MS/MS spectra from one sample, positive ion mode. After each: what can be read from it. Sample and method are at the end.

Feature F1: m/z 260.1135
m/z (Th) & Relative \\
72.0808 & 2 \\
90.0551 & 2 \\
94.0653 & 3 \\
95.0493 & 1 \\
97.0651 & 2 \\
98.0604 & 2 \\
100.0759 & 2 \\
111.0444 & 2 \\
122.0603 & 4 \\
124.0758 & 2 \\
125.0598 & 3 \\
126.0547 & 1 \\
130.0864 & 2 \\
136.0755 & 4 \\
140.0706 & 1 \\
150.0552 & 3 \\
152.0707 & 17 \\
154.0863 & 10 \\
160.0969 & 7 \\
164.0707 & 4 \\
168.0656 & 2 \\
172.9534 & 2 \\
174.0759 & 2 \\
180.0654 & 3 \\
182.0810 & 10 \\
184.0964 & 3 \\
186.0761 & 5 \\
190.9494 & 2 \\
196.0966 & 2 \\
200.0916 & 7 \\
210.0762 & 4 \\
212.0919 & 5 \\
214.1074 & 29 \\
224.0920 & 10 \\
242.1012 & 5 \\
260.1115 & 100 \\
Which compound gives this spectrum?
Ion C11H18NO6+, likely [M+H]+ of C11H17NO6; structure open. Estimated probability 0.96. tR 78 s.
Peak formulas, by exact mass: m/z 260.1115 C11H18NO6+ precursor | m/z 224.0920 C11H14NO4+ | m/z 214.1074 C10H16NO4+ | m/z 212.0919 C10H14NO4+ | m/z 210.0762 C10H12NO4+ | m/z 200.0916 C9H14NO4+ | m/z 196.0966 C10H14NO3+ | m/z 186.0761 C8H12NO4+ | m/z 184.0964 C9H14NO3+ | m/z 182.0810 C9H12NO3+ | m/z 180.0654 C9H10NO3+ | m/z 174.0759 C7H12NO4+ | m/z 168.0656 C8H10NO3+ | m/z 164.0707 C9H10NO2+ | m/z 160.0969 C7H14NO3+ | m/z 154.0863 C8H12NO2+ | m/z 152.0707 C8H10NO2+ | m/z 150.0552 C8H8NO2+ | m/z 140.0706 C7H10NO2+ | m/z 136.0755 C8H10NO+ | m/z 130.0864 C6H12NO2+ | m/z 126.0547 C6H8NO2+ | m/z 125.0598 C7H9O2+ | m/z 124.0758 C7H10NO+ | m/z 122.0603 C7H8NO+ | m/z 111.0444 C6H7O2+ | m/z 100.0759 C5H10NO+ | m/z 98.0604 C5H8NO+ | m/z 97.0651 C6H9O+ | m/z 95.0493 C6H7O+ | m/z 94.0653 C6H8N+ | m/z 90.0551 C3H8NO2+ | m/z 72.0808 C4H10N+

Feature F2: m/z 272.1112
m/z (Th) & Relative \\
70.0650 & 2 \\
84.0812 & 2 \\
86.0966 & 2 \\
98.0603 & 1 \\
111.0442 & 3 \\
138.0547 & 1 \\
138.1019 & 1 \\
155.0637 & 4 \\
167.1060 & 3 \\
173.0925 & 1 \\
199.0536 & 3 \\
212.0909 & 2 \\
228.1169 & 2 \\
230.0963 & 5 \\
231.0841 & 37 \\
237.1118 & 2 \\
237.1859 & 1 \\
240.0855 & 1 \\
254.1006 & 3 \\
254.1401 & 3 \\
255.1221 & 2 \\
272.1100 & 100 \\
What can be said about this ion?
Ion C10H19NNaO6+, likely [M+Na]+ of C10H19NO6; structure open. This ion alone may not settle the call. Estimated probability 0.92. tR 78 s.
Peak formulas, by exact mass: m/z 272.1100 C10H19NNaO6+ precursor | m/z 254.1006 C10H17NNaO5+ | m/z 231.0841 C8H16NaO6+ | m/z 212.0909 C10H14NO4+ | m/z 111.0442 C6H7O2+ | m/z 86.0966 C5H12N+ | m/z 84.0812 C5H10N+ | m/z 70.0650 C4H8N+

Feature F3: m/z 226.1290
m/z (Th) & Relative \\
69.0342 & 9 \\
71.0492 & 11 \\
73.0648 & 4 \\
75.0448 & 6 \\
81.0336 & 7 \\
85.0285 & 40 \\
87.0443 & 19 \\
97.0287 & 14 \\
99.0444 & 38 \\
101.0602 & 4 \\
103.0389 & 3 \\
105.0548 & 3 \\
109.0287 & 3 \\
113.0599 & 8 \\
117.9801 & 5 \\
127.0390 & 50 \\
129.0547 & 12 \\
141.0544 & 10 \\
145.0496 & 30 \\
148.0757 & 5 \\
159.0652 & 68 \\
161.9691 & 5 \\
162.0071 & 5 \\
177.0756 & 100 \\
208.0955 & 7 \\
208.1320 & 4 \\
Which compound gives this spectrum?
Ion C8H20NO6+, likely [M+NH4]+ of C8H16O6; structure open. Class: Organooxygen compounds. Estimated probability 0.98. tR 80 s.
Peak formulas, by exact mass: m/z 177.0756 C7H13O5+ | m/z 159.0652 C7H11O4+ | m/z 145.0496 C6H9O4+ | m/z 141.0544 C7H9O3+ | m/z 129.0547 C6H9O3+ | m/z 127.0390 C6H7O3+ | m/z 113.0599 C6H9O2+ | m/z 99.0444 C5H7O2+ | m/z 97.0287 C5H5O2+ | m/z 87.0443 C4H7O2+ | m/z 85.0285 C4H5O2+ | m/z 81.0336 C5H5O+ | m/z 75.0448 C3H7O2+ | m/z 71.0492 C4H7O+ | m/z 69.0342 C4H5O+

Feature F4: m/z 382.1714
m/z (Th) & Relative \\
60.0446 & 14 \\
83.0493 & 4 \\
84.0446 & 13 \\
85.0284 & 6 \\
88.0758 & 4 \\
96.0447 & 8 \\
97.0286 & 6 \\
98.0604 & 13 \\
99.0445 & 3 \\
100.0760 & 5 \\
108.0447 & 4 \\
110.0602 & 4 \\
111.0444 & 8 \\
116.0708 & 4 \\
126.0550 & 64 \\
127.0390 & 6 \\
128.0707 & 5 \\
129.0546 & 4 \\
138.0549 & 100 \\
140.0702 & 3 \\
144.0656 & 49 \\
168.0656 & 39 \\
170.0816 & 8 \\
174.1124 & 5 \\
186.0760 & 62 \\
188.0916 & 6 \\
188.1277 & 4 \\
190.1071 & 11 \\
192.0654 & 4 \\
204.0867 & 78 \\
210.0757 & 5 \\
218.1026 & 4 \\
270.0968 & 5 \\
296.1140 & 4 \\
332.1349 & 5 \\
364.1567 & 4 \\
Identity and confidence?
Ion C15H28NO10+, likely [M+H]+ of C15H27NO10; structure open. Estimated probability 0.99. tR 80 s.
Peak formulas, by exact mass: m/z 332.1349 C14H22NO8+ | m/z 270.0968 C12H16NO6+ | m/z 210.0757 C10H12NO4+ | m/z 204.0867 C8H14NO5+ | m/z 190.1071 C8H16NO4+ | m/z 188.0916 C8H14NO4+ | m/z 186.0760 C8H12NO4+ | m/z 174.1124 C8H16NO3+ | m/z 170.0816 C8H12NO3+ | m/z 168.0656 C8H10NO3+ | m/z 144.0656 C6H10NO3+ | m/z 138.0549 C7H8NO2+ | m/z 128.0707 C6H10NO2+ | m/z 127.0390 C6H7O3+ | m/z 126.0550 C6H8NO2+ | m/z 116.0708 C5H10NO2+ | m/z 111.0444 C6H7O2+ | m/z 110.0602 C6H8NO+ | m/z 100.0760 C5H10NO+ | m/z 98.0604 C5H8NO+ | m/z 97.0286 C5H5O2+ | m/z 96.0447 C5H6NO+ | m/z 88.0758 C4H10NO+ | m/z 85.0284 C4H5O2+ | m/z 84.0446 C4H6NO+ | m/z 60.0446 C2H6NO+

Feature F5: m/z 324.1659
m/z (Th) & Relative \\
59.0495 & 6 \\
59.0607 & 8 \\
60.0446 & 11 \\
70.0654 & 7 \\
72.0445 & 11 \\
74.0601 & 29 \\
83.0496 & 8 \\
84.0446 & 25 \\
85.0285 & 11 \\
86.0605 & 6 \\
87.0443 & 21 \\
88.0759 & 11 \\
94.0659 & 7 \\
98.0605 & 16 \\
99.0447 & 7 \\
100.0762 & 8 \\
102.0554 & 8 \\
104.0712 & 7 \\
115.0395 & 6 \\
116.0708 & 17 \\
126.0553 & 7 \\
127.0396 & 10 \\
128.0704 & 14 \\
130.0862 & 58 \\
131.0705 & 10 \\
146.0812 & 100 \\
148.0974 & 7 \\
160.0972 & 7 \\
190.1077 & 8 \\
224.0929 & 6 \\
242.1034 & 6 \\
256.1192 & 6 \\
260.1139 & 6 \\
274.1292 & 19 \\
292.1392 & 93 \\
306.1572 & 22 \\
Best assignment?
The ion is C13H26NO8+. Class: Organooxygen compounds. Estimated probability 1.00. tR 82 s.
Peak formulas, by exact mass: m/z 292.1392 C12H22NO7+ | m/z 274.1292 C12H20NO6+ | m/z 260.1139 C11H18NO6+ | m/z 190.1077 C8H16NO4+ | m/z 160.0972 C7H14NO3+ | m/z 148.0974 C6H14NO3+ | m/z 146.0812 C6H12NO3+ | m/z 131.0705 C6H11O3+ | m/z 130.0862 C6H12NO2+ | m/z 128.0704 C6H10NO2+ | m/z 127.0396 C6H7O3+ | m/z 126.0553 C6H8NO2+ | m/z 116.0708 C5H10NO2+ | m/z 115.0395 C5H7O3+ | m/z 104.0712 C4H10NO2+ | m/z 102.0554 C4H8NO2+ | m/z 100.0762 C5H10NO+ | m/z 99.0447 C5H7O2+ | m/z 98.0605 C5H8NO+ | m/z 94.0659 C6H8N+ | m/z 88.0759 C4H10NO+ | m/z 87.0443 C4H7O2+ | m/z 86.0605 C4H8NO+ | m/z 85.0285 C4H5O2+ | m/z 84.0446 C4H6NO+ | m/z 83.0496 C5H7O+ | m/z 74.0601 C3H8NO+ | m/z 72.0445 C3H6NO+ | m/z 70.0654 C4H8N+ | m/z 60.0446 C2H6NO+ | m/z 59.0495 C3H7O+

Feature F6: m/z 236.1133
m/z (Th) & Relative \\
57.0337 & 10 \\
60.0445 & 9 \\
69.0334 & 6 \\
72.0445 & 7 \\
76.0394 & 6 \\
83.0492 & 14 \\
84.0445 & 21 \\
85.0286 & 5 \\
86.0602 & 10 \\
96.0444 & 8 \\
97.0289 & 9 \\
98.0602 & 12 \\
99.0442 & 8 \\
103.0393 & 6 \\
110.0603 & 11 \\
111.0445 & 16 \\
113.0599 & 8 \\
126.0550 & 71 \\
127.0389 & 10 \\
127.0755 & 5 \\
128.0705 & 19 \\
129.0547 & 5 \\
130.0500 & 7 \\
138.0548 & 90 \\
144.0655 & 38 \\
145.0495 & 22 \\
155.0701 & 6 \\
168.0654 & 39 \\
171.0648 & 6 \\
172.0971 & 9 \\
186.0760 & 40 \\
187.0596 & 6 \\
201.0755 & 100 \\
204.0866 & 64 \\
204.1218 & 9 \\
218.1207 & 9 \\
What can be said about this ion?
Ion C9H18NO6+, likely [M+H]+ of C9H17NO6; structure open. Class: Organooxygen compounds. Estimated probability 0.90. tR 83 s.
Peak formulas, by exact mass: m/z 204.0866 C8H14NO5+ | m/z 201.0755 C9H13O5+ | m/z 187.0596 C8H11O5+ | m/z 186.0760 C8H12NO4+ | m/z 172.0971 C8H14NO3+ | m/z 171.0648 C8H11O4+ | m/z 168.0654 C8H10NO3+ | m/z 155.0701 C8H11O3+ | m/z 145.0495 C6H9O4+ | m/z 144.0655 C6H10NO3+ | m/z 138.0548 C7H8NO2+ | m/z 130.0500 C5H8NO3+ | m/z 129.0547 C6H9O3+ | m/z 128.0705 C6H10NO2+ | m/z 127.0755 C7H11O2+ | m/z 127.0389 C6H7O3+ | m/z 126.0550 C6H8NO2+ | m/z 113.0599 C6H9O2+ | m/z 111.0445 C6H7O2+ | m/z 110.0603 C6H8NO+ | m/z 103.0393 C4H7O3+ | m/z 99.0442 C5H7O2+ | m/z 98.0602 C5H8NO+ | m/z 97.0289 C5H5O2+ | m/z 96.0444 C5H6NO+ | m/z 86.0602 C4H8NO+ | m/z 85.0286 C4H5O2+ | m/z 84.0445 C4H6NO+ | m/z 83.0492 C5H7O+ | m/z 76.0394 C2H6NO2+ | m/z 72.0445 C3H6NO+ | m/z 69.0334 C4H5O+ | m/z 60.0445 C2H6NO+ | m/z 57.0337 C3H5O+

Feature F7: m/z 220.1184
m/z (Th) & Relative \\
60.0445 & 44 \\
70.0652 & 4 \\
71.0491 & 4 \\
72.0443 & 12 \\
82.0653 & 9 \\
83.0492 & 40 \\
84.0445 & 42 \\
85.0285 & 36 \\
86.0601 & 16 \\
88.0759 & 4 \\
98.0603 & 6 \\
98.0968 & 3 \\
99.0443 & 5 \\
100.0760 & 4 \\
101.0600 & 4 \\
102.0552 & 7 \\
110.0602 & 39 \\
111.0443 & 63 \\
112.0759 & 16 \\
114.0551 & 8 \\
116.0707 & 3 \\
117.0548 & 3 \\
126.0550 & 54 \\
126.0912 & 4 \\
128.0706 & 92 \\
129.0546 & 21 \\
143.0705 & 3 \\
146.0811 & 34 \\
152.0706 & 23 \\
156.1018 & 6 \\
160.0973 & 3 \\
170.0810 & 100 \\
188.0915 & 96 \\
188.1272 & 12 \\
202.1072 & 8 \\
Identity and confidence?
Ion C9H18NO5+, likely [M+H]+ of C9H17NO5; structure open. Estimated probability 0.97. tR 83 s.
Peak formulas, by exact mass: m/z 202.1072 C9H16NO4+ | m/z 188.0915 C8H14NO4+ | m/z 170.0810 C8H12NO3+ | m/z 156.1018 C8H14NO2+ | m/z 152.0706 C8H10NO2+ | m/z 146.0811 C6H12NO3+ | m/z 129.0546 C6H9O3+ | m/z 128.0706 C6H10NO2+ | m/z 126.0912 C7H12NO+ | m/z 126.0550 C6H8NO2+ | m/z 114.0551 C5H8NO2+ | m/z 112.0759 C6H10NO+ | m/z 111.0443 C6H7O2+ | m/z 110.0602 C6H8NO+ | m/z 102.0552 C4H8NO2+ | m/z 100.0760 C5H10NO+ | m/z 99.0443 C5H7O2+ | m/z 98.0603 C5H8NO+ | m/z 86.0601 C4H8NO+ | m/z 85.0285 C4H5O2+ | m/z 84.0445 C4H6NO+ | m/z 83.0492 C5H7O+ | m/z 82.0653 C5H8N+ | m/z 72.0443 C3H6NO+ | m/z 60.0445 C2H6NO+

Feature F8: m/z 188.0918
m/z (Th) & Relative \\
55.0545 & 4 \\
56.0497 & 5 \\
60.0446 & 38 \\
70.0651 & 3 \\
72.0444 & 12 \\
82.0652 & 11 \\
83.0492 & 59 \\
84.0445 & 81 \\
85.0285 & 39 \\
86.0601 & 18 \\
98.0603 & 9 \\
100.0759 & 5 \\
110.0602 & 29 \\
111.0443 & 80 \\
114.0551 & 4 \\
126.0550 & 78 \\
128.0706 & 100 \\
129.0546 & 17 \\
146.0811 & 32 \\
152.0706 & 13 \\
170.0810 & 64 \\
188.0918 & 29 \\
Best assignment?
The ion is C8H14NO4+. Class: Organooxygen compounds. May be an in-source fragment. Estimated probability 1.00. tR 83 s.
Peak formulas, by exact mass: m/z 188.0918 C8H14NO4+ precursor | m/z 170.0810 C8H12NO3+ | m/z 152.0706 C8H10NO2+ | m/z 146.0811 C6H12NO3+ | m/z 129.0546 C6H9O3+ | m/z 128.0706 C6H10NO2+ | m/z 126.0550 C6H8NO2+ | m/z 114.0551 C5H8NO2+ | m/z 111.0443 C6H7O2+ | m/z 110.0602 C6H8NO+ | m/z 100.0759 C5H10NO+ | m/z 98.0603 C5H8NO+ | m/z 86.0601 C4H8NO+ | m/z 85.0285 C4H5O2+ | m/z 84.0445 C4H6NO+ | m/z 83.0492 C5H7O+ | m/z 82.0652 C5H8N+ | m/z 72.0444 C3H6NO+ | m/z 60.0446 C2H6NO+ | m/z 56.0497 C3H6N+ | m/z 55.0545 C4H7+

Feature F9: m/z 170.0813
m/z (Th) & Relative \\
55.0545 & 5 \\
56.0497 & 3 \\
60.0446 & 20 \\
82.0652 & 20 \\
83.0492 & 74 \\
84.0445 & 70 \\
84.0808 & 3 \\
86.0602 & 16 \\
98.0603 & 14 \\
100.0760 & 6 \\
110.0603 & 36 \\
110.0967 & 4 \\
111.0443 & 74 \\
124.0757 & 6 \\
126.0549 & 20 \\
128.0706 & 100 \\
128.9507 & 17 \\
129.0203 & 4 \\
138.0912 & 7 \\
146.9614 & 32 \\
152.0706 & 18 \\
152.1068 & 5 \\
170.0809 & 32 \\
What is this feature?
The ion is C8H12NO3+. May be an in-source fragment. Estimated probability 1.00. tR 84 s.
Peak formulas, by exact mass: m/z 170.0809 C8H12NO3+ precursor | m/z 152.0706 C8H10NO2+ | m/z 128.0706 C6H10NO2+ | m/z 126.0549 C6H8NO2+ | m/z 124.0757 C7H10NO+ | m/z 111.0443 C6H7O2+ | m/z 110.0603 C6H8NO+ | m/z 100.0760 C5H10NO+ | m/z 98.0603 C5H8NO+ | m/z 86.0602 C4H8NO+ | m/z 84.0445 C4H6NO+ | m/z 83.0492 C5H7O+ | m/z 82.0652 C5H8N+ | m/z 60.0446 C2H6NO+ | m/z 55.0545 C4H7+

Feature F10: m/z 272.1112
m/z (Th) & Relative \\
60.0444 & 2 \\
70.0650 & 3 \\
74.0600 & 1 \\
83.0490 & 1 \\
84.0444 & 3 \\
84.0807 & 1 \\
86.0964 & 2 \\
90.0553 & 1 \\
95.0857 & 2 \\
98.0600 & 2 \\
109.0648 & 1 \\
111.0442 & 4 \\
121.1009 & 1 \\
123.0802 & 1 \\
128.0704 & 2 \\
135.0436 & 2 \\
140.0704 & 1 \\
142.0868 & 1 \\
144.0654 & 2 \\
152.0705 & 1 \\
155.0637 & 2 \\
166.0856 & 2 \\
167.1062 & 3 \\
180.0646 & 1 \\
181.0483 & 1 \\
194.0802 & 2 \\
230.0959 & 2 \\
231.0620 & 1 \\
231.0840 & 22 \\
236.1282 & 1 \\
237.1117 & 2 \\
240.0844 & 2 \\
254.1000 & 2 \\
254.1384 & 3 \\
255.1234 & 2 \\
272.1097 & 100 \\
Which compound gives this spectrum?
Ion C10H19NNaO6+, likely [M+Na]+ of C10H19NO6; structure open. This ion alone may not settle the call. Estimated probability 0.92. tR 84 s.
Peak formulas, by exact mass: m/z 272.1097 C10H19NNaO6+ precursor | m/z 254.1000 C10H17NNaO5+ | m/z 240.0844 C9H15NNaO5+ | m/z 231.0840 C8H16NaO6+ | m/z 166.0856 C9H12NO2+ | m/z 152.0705 C8H10NO2+ | m/z 144.0654 C6H10NO3+ | m/z 142.0868 C7H12NO2+ | m/z 140.0704 C7H10NO2+ | m/z 135.0436 C8H7O2+ | m/z 128.0704 C6H10NO2+ | m/z 111.0442 C6H7O2+ | m/z 109.0648 C7H9O+ | m/z 98.0600 C5H8NO+ | m/z 95.0857 C7H11+ | m/z 90.0553 C3H8NO2+ | m/z 86.0964 C5H12N+ | m/z 84.0807 C5H10N+ | m/z 84.0444 C4H6NO+ | m/z 83.0490 C5H7O+ | m/z 74.0600 C3H8NO+ | m/z 70.0650 C4H8N+ | m/z 60.0444 C2H6NO+

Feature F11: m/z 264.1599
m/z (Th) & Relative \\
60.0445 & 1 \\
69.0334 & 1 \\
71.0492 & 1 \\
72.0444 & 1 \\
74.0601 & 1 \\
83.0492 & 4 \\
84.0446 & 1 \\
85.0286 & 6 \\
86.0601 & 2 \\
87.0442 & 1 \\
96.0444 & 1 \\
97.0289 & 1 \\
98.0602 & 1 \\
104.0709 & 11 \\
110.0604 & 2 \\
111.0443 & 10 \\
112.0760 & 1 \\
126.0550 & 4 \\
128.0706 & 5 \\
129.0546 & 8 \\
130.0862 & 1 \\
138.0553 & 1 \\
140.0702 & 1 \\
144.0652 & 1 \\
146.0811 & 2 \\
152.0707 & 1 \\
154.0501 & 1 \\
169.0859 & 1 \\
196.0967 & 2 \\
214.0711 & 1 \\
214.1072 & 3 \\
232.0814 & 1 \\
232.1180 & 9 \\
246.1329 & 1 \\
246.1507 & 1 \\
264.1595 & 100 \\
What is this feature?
The ion is C15H22NO3+. Estimated probability 1.00. tR 85 s.
Peak formulas, by exact mass: m/z 264.1595 C15H22NO3+ precursor | m/z 196.0967 C10H14NO3+ | m/z 169.0859 C9H13O3+ | m/z 154.0501 C7H8NO3+ | m/z 152.0707 C8H10NO2+ | m/z 146.0811 C6H12NO3+ | m/z 144.0652 C6H10NO3+ | m/z 140.0702 C7H10NO2+ | m/z 138.0553 C7H8NO2+ | m/z 130.0862 C6H12NO2+ | m/z 129.0546 C6H9O3+ | m/z 128.0706 C6H10NO2+ | m/z 126.0550 C6H8NO2+ | m/z 112.0760 C6H10NO+ | m/z 111.0443 C6H7O2+ | m/z 110.0604 C6H8NO+ | m/z 104.0709 C4H10NO2+ | m/z 98.0602 C5H8NO+ | m/z 97.0289 C5H5O2+ | m/z 96.0444 C5H6NO+ | m/z 87.0442 C4H7O2+ | m/z 86.0601 C4H8NO+ | m/z 85.0286 C4H5O2+ | m/z 84.0446 C4H6NO+ | m/z 83.0492 C5H7O+ | m/z 74.0601 C3H8NO+ | m/z 72.0444 C3H6NO+ | m/z 71.0492 C4H7O+ | m/z 69.0334 C4H5O+ | m/z 60.0445 C2H6NO+

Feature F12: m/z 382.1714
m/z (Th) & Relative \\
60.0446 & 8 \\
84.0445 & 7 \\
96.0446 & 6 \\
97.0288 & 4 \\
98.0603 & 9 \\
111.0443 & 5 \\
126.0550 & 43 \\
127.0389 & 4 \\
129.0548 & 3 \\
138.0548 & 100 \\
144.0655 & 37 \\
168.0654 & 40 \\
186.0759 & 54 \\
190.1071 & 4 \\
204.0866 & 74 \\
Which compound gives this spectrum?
Ion C15H28NO10+, likely [M+H]+ of C15H27NO10; structure open. Estimated probability 0.99. tR 85 s.
Peak formulas, by exact mass: m/z 204.0866 C8H14NO5+ | m/z 190.1071 C8H16NO4+ | m/z 186.0759 C8H12NO4+ | m/z 168.0654 C8H10NO3+ | m/z 144.0655 C6H10NO3+ | m/z 138.0548 C7H8NO2+ | m/z 126.0550 C6H8NO2+ | m/z 111.0443 C6H7O2+ | m/z 98.0603 C5H8NO+ | m/z 97.0288 C5H5O2+ | m/z 96.0446 C5H6NO+ | m/z 84.0445 C4H6NO+ | m/z 60.0446 C2H6NO+

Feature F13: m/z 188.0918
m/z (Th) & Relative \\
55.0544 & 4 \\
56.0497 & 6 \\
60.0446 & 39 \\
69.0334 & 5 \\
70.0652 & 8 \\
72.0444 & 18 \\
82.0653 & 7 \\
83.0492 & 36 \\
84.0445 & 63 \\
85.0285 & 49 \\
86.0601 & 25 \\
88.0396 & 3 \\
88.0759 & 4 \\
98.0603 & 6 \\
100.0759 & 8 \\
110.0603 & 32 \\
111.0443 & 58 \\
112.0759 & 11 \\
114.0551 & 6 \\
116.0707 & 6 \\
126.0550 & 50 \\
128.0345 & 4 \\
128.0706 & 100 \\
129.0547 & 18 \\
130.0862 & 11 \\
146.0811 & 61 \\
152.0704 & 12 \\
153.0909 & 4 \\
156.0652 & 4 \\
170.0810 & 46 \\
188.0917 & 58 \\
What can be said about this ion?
The ion is C8H14NO4+. May be an in-source fragment. Estimated probability 1.00. tR 90 s.
Peak formulas, by exact mass: m/z 188.0917 C8H14NO4+ precursor | m/z 170.0810 C8H12NO3+ | m/z 152.0704 C8H10NO2+ | m/z 146.0811 C6H12NO3+ | m/z 130.0862 C6H12NO2+ | m/z 129.0547 C6H9O3+ | m/z 128.0706 C6H10NO2+ | m/z 126.0550 C6H8NO2+ | m/z 116.0707 C5H10NO2+ | m/z 114.0551 C5H8NO2+ | m/z 112.0759 C6H10NO+ | m/z 111.0443 C6H7O2+ | m/z 110.0603 C6H8NO+ | m/z 100.0759 C5H10NO+ | m/z 98.0603 C5H8NO+ | m/z 86.0601 C4H8NO+ | m/z 85.0285 C4H5O2+ | m/z 84.0445 C4H6NO+ | m/z 83.0492 C5H7O+ | m/z 82.0653 C5H8N+ | m/z 72.0444 C3H6NO+ | m/z 70.0652 C4H8N+ | m/z 69.0334 C4H5O+ | m/z 60.0446 C2H6NO+ | m/z 56.0497 C3H6N+

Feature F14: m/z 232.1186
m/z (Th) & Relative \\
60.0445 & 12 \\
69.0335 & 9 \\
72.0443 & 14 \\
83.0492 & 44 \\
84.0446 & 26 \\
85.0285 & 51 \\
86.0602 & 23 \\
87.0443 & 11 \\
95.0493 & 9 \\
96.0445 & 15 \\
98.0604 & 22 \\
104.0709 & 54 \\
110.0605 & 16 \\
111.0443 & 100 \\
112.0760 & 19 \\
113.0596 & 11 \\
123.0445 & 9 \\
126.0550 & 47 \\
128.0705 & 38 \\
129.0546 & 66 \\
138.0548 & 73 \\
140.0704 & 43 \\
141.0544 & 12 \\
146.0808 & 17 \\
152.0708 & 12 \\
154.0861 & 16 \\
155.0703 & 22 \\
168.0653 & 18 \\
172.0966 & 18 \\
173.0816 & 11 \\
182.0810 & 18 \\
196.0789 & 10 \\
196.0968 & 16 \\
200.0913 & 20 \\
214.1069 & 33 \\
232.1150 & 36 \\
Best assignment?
The ion is C10H18NO5+. Estimated probability 1.00. tR 90 s.
Peak formulas, by exact mass: m/z 214.1069 C10H16NO4+ | m/z 200.0913 C9H14NO4+ | m/z 196.0968 C10H14NO3+ | m/z 182.0810 C9H12NO3+ | m/z 173.0816 C8H13O4+ | m/z 172.0966 C8H14NO3+ | m/z 168.0653 C8H10NO3+ | m/z 155.0703 C8H11O3+ | m/z 154.0861 C8H12NO2+ | m/z 152.0708 C8H10NO2+ | m/z 146.0808 C6H12NO3+ | m/z 141.0544 C7H9O3+ | m/z 140.0704 C7H10NO2+ | m/z 138.0548 C7H8NO2+ | m/z 129.0546 C6H9O3+ | m/z 128.0705 C6H10NO2+ | m/z 126.0550 C6H8NO2+ | m/z 123.0445 C7H7O2+ | m/z 113.0596 C6H9O2+ | m/z 112.0760 C6H10NO+ | m/z 111.0443 C6H7O2+ | m/z 110.0605 C6H8NO+ | m/z 104.0709 C4H10NO2+ | m/z 98.0604 C5H8NO+ | m/z 96.0445 C5H6NO+ | m/z 95.0493 C6H7O+ | m/z 87.0443 C4H7O2+ | m/z 86.0602 C4H8NO+ | m/z 85.0285 C4H5O2+ | m/z 84.0446 C4H6NO+ | m/z 83.0492 C5H7O+ | m/z 72.0443 C3H6NO+ | m/z 69.0335 C4H5O+ | m/z 60.0445 C2H6NO+

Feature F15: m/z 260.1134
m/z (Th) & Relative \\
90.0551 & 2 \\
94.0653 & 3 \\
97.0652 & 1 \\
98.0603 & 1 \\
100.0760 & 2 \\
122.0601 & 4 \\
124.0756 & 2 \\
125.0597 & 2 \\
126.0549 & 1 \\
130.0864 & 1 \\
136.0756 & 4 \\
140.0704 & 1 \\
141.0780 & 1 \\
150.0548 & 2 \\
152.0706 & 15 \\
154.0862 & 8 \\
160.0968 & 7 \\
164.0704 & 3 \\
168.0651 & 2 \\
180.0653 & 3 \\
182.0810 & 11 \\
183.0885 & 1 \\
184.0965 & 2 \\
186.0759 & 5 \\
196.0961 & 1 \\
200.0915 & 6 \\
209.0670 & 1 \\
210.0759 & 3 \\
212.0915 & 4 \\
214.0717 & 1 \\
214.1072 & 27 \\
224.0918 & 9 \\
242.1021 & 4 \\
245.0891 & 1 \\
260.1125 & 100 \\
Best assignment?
The ion is C11H18NO6+. Estimated probability 1.00. tR 90 s.
Peak formulas, by exact mass: m/z 260.1125 C11H18NO6+ precursor | m/z 242.1021 C11H16NO5+ | m/z 224.0918 C11H14NO4+ | m/z 214.1072 C10H16NO4+ | m/z 214.0717 C9H12NO5+ | m/z 212.0915 C10H14NO4+ | m/z 210.0759 C10H12NO4+ | m/z 200.0915 C9H14NO4+ | m/z 196.0961 C10H14NO3+ | m/z 186.0759 C8H12NO4+ | m/z 184.0965 C9H14NO3+ | m/z 182.0810 C9H12NO3+ | m/z 180.0653 C9H10NO3+ | m/z 168.0651 C8H10NO3+ | m/z 164.0704 C9H10NO2+ | m/z 160.0968 C7H14NO3+ | m/z 154.0862 C8H12NO2+ | m/z 152.0706 C8H10NO2+ | m/z 150.0548 C8H8NO2+ | m/z 136.0756 C8H10NO+ | m/z 130.0864 C6H12NO2+ | m/z 125.0597 C7H9O2+ | m/z 124.0756 C7H10NO+ | m/z 122.0601 C7H8NO+ | m/z 100.0760 C5H10NO+ | m/z 98.0603 C5H8NO+ | m/z 94.0653 C6H8N+ | m/z 90.0551 C3H8NO2+

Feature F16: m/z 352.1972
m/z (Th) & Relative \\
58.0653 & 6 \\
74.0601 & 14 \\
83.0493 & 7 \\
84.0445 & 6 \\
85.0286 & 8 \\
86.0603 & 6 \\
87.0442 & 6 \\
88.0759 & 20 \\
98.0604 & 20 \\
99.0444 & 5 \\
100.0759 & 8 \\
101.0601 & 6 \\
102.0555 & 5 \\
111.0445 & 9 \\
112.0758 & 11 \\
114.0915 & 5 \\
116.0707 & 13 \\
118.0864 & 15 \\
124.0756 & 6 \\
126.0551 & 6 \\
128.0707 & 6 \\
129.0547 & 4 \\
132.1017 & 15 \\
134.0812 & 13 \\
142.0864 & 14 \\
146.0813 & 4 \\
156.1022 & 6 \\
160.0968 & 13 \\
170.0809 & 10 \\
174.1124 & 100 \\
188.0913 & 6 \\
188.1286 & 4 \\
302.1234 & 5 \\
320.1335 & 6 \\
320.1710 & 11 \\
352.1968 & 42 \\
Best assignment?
The ion is C15H30NO8+. Estimated probability 1.00. tR 93 s.
Peak formulas, by exact mass: m/z 352.1968 C15H30NO8+ precursor | m/z 320.1710 C14H26NO7+ | m/z 188.1286 C9H18NO3+ | m/z 188.0913 C8H14NO4+ | m/z 174.1124 C8H16NO3+ | m/z 170.0809 C8H12NO3+ | m/z 160.0968 C7H14NO3+ | m/z 156.1022 C8H14NO2+ | m/z 146.0813 C6H12NO3+ | m/z 142.0864 C7H12NO2+ | m/z 134.0812 C5H12NO3+ | m/z 132.1017 C6H14NO2+ | m/z 129.0547 C6H9O3+ | m/z 128.0707 C6H10NO2+ | m/z 126.0551 C6H8NO2+ | m/z 124.0756 C7H10NO+ | m/z 118.0864 C5H12NO2+ | m/z 116.0707 C5H10NO2+ | m/z 114.0915 C6H12NO+ | m/z 112.0758 C6H10NO+ | m/z 111.0445 C6H7O2+ | m/z 102.0555 C4H8NO2+ | m/z 101.0601 C5H9O2+ | m/z 100.0759 C5H10NO+ | m/z 99.0444 C5H7O2+ | m/z 98.0604 C5H8NO+ | m/z 88.0759 C4H10NO+ | m/z 87.0442 C4H7O2+ | m/z 86.0603 C4H8NO+ | m/z 85.0286 C4H5O2+ | m/z 84.0445 C4H6NO+ | m/z 83.0493 C5H7O+ | m/z 74.0601 C3H8NO+ | m/z 58.0653 C3H8N+

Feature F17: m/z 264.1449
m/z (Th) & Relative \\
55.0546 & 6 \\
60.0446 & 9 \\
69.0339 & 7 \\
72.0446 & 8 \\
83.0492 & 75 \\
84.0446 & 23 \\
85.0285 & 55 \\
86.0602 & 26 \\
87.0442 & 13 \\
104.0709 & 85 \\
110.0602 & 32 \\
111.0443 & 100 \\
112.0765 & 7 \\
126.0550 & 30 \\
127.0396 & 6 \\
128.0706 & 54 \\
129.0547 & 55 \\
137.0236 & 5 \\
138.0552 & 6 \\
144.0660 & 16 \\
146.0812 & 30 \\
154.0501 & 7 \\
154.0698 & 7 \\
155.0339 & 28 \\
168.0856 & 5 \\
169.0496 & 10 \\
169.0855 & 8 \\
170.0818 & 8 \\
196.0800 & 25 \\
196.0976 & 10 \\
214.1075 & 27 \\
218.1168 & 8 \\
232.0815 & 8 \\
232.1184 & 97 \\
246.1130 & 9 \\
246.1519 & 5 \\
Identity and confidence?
Ion C11H22NO6+, likely [M+H]+ of C11H21NO6; structure open. Estimated probability 0.96. tR 93 s.
Peak formulas, by exact mass: m/z 232.1184 C10H18NO5+ | m/z 214.1075 C10H16NO4+ | m/z 196.0976 C10H14NO3+ | m/z 170.0818 C8H12NO3+ | m/z 169.0855 C9H13O3+ | m/z 169.0496 C8H9O4+ | m/z 146.0812 C6H12NO3+ | m/z 144.0660 C6H10NO3+ | m/z 138.0552 C7H8NO2+ | m/z 137.0236 C7H5O3+ | m/z 129.0547 C6H9O3+ | m/z 128.0706 C6H10NO2+ | m/z 127.0396 C6H7O3+ | m/z 126.0550 C6H8NO2+ | m/z 112.0765 C6H10NO+ | m/z 111.0443 C6H7O2+ | m/z 110.0602 C6H8NO+ | m/z 104.0709 C4H10NO2+ | m/z 87.0442 C4H7O2+ | m/z 86.0602 C4H8NO+ | m/z 85.0285 C4H5O2+ | m/z 84.0446 C4H6NO+ | m/z 83.0492 C5H7O+ | m/z 72.0446 C3H6NO+ | m/z 69.0339 C4H5O+ | m/z 60.0446 C2H6NO+ | m/z 55.0546 C4H7+

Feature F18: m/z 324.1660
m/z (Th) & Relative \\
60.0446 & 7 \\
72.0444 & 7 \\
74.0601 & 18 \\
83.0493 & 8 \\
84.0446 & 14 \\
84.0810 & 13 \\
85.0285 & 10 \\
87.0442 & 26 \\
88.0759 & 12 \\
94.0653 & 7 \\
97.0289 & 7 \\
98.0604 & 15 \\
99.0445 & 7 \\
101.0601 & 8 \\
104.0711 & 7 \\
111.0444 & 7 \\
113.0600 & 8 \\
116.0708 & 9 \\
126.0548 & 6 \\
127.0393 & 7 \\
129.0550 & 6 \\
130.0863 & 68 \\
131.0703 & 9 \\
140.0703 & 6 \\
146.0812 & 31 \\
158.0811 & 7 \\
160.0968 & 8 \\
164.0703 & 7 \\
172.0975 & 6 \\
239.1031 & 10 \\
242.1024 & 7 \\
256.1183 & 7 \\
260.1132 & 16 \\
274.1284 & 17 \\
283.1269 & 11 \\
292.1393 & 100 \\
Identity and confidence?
Ion C13H26NO8+, likely [M+H]+ of C13H25NO8; structure open. Class: Organooxygen compounds. Estimated probability 0.96. tR 94 s.
Peak formulas, by exact mass: m/z 292.1393 C12H22NO7+ | m/z 274.1284 C12H20NO6+ | m/z 260.1132 C11H18NO6+ | m/z 256.1183 C12H18NO5+ | m/z 242.1024 C11H16NO5+ | m/z 172.0975 C8H14NO3+ | m/z 164.0703 C9H10NO2+ | m/z 160.0968 C7H14NO3+ | m/z 158.0811 C7H12NO3+ | m/z 146.0812 C6H12NO3+ | m/z 140.0703 C7H10NO2+ | m/z 131.0703 C6H11O3+ | m/z 130.0863 C6H12NO2+ | m/z 129.0550 C6H9O3+ | m/z 127.0393 C6H7O3+ | m/z 126.0548 C6H8NO2+ | m/z 116.0708 C5H10NO2+ | m/z 113.0600 C6H9O2+ | m/z 111.0444 C6H7O2+ | m/z 104.0711 C4H10NO2+ | m/z 101.0601 C5H9O2+ | m/z 99.0445 C5H7O2+ | m/z 98.0604 C5H8NO+ | m/z 97.0289 C5H5O2+ | m/z 94.0653 C6H8N+ | m/z 88.0759 C4H10NO+ | m/z 87.0442 C4H7O2+ | m/z 85.0285 C4H5O2+ | m/z 84.0810 C5H10N+ | m/z 84.0446 C4H6NO+ | m/z 83.0493 C5H7O+ | m/z 74.0601 C3H8NO+ | m/z 72.0444 C3H6NO+ | m/z 60.0446 C2H6NO+

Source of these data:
Listed for the study as a whole: environmental samples, Synechococcus
Instrument: Q Exactive
Study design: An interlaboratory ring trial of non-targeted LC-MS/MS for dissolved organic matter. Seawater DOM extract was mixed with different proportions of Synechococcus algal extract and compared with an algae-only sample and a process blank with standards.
Sample metadata: material: marine DOM extract with 15 ug/mL algae extract added; method: positive mode, Q Exactive, MS2 DDA
Project: DOM LCMS Interlab Ring Trial - Lab 2
